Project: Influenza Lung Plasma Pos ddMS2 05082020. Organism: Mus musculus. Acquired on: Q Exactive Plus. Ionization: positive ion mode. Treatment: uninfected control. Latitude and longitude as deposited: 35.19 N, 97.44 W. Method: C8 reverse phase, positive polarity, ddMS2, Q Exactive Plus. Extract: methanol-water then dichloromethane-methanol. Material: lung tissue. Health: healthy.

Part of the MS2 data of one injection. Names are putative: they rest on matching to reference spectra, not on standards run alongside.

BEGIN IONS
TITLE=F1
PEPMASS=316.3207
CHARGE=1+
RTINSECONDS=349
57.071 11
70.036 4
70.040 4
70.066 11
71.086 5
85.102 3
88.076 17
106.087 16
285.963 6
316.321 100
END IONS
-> The ion is C19H42NO2+. Confidence 1.00.
Fragment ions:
57.071 C4H9+
71.086 C5H11+
85.102 C6H13+
316.321 C19H42NO2+ precursor

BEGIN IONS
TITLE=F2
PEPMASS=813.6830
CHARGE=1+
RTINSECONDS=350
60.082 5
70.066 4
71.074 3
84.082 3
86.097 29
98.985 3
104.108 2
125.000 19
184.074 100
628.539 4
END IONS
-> [M+H]+ of SM 42:2;O2, C47H93N2O6P (rule-based lipid annotation).
Fragment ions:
60.082 C3H10N+
86.097 C5H12N+
125.000 C2H6O4P+
184.074 C5H15NO4P+

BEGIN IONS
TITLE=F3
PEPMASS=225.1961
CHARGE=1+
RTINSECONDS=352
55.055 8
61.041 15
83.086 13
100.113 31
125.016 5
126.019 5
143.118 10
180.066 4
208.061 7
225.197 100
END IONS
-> [M+H]+ of C13H24N2O: Dicyclohexylurea, O=C(NC1CCCCC1)NC1CCCCC1. Likely class: Organic carbonic acids and derivatives. Confidence 0.91.
Candidates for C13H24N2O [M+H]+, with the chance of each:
91% Dicyclohexylurea, O=C(NC1CCCCC1)NC1CCCCC1
9% not listed
Fragment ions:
55.055 C4H7+
83.086 C6H11+ from *C1CCCCC1
100.113 C6H14N+ from *NC1CCCCC1
143.118 C7H15N2O+ from *NC(=O)NC1CCCCC1
225.197 C13H25N2O+ precursor

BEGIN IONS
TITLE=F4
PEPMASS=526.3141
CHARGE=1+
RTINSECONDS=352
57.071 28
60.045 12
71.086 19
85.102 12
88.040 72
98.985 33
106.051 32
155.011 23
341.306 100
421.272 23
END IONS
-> [M+H]+ of LPS 18:0, C24H48NO9P. Confidence 0.95.
Fragment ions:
57.071 C4H9+
60.045 C2H6NO+
71.086 C5H11+
85.102 C6H13+
88.040 C3H6NO2+
98.985 H4O4P+
106.051 C3H8NO3+
155.011 C3H8O5P+
341.306 C21H41O3+
421.272 C21H42O6P+

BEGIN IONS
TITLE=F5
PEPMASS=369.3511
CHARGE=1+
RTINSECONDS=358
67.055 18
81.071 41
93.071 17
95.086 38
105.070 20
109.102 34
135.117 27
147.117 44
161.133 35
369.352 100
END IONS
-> The ion is C27H45+. Likely class: Steroids and steroid derivatives. Confidence 1.00.
Fragment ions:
67.055 C5H7+
81.071 C6H9+
93.071 C7H9+
95.086 C7H11+
105.070 C8H9+
109.102 C8H13+
135.117 C10H15+
147.117 C11H15+
161.133 C12H17+
369.352 C27H45+ precursor

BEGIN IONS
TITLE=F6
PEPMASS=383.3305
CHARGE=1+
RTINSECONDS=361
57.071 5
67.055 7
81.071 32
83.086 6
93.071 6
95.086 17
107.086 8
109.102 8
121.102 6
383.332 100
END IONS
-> The ion is C27H43O+. Likely class: Steroids and steroid derivatives. Confidence 1.00.
Fragment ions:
57.071 C4H9+
67.055 C5H7+
81.071 C6H9+
83.086 C6H11+
93.071 C7H9+
95.086 C7H11+
107.086 C8H11+
109.102 C8H13+
121.102 C9H13+
383.332 C27H43O+ precursor

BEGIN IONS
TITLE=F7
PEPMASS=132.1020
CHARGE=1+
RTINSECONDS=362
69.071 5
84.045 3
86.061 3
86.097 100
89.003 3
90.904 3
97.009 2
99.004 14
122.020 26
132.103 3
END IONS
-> Likely formula C6H13NO2 ([M+H]+, ion C6H14NO2+). Likely class: Carboxylic acids and derivatives. Confidence 0.99.
Candidates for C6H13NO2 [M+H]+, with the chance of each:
15% Leucine, CC(C)CC(N)C(=O)O
13% Isoleucine, CCC(C)C(N)C(=O)O
3% Norleucine, CCCCC(N)C(=O)O
69% not listed
Fragment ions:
69.071 C5H9+ loss of CH5NO2
86.097 C5H12N+ loss of CH2O2
132.103 C6H14NO2+ precursor

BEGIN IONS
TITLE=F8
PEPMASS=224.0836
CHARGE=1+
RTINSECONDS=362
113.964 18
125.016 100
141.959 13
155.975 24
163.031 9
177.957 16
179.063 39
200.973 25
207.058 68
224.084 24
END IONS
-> The ion is C12H15ClNO+. Likely class: Benzene and substituted derivatives. Confidence 1.00.
Fragment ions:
125.016 C7H6Cl+ loss of C5H9NO
163.031 C10H8Cl+ loss of C2H7NO
179.063 C11H12Cl+ loss of CH3NO
207.058 C12H12ClO+ loss of NH3
224.084 C12H15ClNO+ precursor

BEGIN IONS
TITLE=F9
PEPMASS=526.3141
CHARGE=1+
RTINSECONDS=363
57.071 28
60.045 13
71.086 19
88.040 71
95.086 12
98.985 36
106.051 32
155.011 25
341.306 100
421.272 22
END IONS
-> [M+H]+ of LPS 18:0, C24H48NO9P. Confidence 0.95.
Fragment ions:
57.071 C4H9+
60.045 C2H6NO+
71.086 C5H11+
88.040 C3H6NO2+
95.086 C7H11+
98.985 H4O4P+
106.051 C3H8NO3+
155.011 C3H8O5P+
341.306 C21H41O3+
421.272 C21H42O6P+

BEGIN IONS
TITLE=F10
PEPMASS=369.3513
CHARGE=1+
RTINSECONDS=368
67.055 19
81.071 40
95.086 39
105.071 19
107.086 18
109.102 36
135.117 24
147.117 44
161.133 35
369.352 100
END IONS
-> The ion is C27H45+. Likely class: Steroids and steroid derivatives. Confidence 1.00.
Fragment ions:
67.055 C5H7+
81.071 C6H9+
95.086 C7H11+
105.071 C8H9+
107.086 C8H11+
109.102 C8H13+
135.117 C10H15+
147.117 C11H15+
161.133 C12H17+
369.352 C27H45+ precursor

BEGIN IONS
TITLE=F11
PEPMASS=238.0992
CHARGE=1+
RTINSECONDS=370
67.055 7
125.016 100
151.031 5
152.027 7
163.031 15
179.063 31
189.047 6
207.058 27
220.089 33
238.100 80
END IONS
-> [M+H]+ of Ketamine (C13H16ClNO); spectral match. CNC1(c2ccccc2Cl)CCCCC1=O. Class: Benzenoids > Benzene and substituted derivatives.
Fragment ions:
67.055 C5H7+
125.016 C7H6Cl+ chlorobenzyl
151.031 C9H8Cl+ loss of C4H9NO
152.027 C8H7ClN+ loss of C5H10O
163.031 C10H8Cl+ loss of C3H9NO
179.063 C11H12Cl+ loss of C2H5NO
189.047 C12H10Cl+ loss of CH7NO
207.058 C12H12ClO+ loss of CH5N
220.089 C13H15ClN+ loss of H2O
238.100 C13H17ClNO+ precursor

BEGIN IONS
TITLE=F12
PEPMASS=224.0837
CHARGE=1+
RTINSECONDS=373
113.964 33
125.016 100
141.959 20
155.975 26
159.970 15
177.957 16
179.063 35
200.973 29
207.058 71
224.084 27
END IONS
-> The ion is C12H15ClNO+. Likely class: Benzene and substituted derivatives. Confidence 1.00.
Fragment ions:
125.016 C7H6Cl+ loss of C5H9NO
179.063 C11H12Cl+ loss of CH3NO
207.058 C12H12ClO+ loss of NH3
224.084 C12H15ClNO+ precursor
